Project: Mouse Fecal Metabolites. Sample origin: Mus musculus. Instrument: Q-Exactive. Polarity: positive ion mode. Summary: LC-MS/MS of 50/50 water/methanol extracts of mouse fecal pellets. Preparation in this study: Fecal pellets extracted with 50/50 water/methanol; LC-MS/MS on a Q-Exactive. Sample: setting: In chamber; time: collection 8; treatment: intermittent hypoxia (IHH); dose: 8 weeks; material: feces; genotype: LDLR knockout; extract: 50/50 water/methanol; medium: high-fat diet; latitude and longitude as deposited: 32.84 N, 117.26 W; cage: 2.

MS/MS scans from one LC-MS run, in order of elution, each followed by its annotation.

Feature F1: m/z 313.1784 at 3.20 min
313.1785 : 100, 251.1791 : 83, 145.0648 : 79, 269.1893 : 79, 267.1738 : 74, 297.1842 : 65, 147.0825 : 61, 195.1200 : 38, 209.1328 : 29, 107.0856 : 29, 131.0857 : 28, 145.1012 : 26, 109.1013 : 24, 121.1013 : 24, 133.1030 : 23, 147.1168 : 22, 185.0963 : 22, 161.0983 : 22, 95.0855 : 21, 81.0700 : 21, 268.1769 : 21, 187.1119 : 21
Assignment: Ion formula probably C20H25O3+. Estimated probability 0.78.
Fragment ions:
  81.0700 C6H9+
  95.0855 C7H11+
  107.0856 C8H11+
  109.1013 C8H13+
  121.1013 C9H13+
  131.0857 C10H11+
  145.0648 C10H9O+
  145.1012 C11H13+
  147.1168 C11H15+
  185.0963 C13H13O+
  187.1119 C13H15O+
  209.1328 C16H17+
  251.1791 C19H23+ (loss of CH2O3)
  267.1738 C19H23O+ (loss of CH2O2)
  269.1893 C19H25O+ (loss of CO2)
  313.1785 C20H25O3+ precursor

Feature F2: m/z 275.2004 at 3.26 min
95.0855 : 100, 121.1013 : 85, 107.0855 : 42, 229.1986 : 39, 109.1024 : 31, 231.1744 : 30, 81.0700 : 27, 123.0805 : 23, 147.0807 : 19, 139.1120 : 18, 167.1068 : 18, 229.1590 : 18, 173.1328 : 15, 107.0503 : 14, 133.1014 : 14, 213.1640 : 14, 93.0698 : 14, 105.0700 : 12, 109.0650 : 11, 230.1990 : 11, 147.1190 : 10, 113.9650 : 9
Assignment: Composition C18H27O2+; not identified further. Estimated probability 1.00.
Fragment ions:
  81.0700 C6H9+
  93.0698 C7H9+
  95.0855 C7H11+
  105.0700 C8H9+
  107.0503 C7H7O+
  107.0855 C8H11+
  109.0650 C7H9O+
  109.1024 C8H13+
  121.1013 C9H13+
  123.0805 C8H11O+
  133.1014 C10H13+
  139.1120 C9H15O+
  147.0807 C10H11O+
  167.1068 C10H15O2+
  173.1328 C13H17+
  213.1640 C16H21+ (loss of C2H6O2)
  229.1590 C16H21O+ (loss of C2H6O)
  231.1744 C16H23O+ (loss of C2H4O)

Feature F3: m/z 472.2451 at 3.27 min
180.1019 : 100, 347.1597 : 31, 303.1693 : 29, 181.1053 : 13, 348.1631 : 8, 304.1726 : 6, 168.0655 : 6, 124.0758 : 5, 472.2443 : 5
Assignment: No confident match or formula.
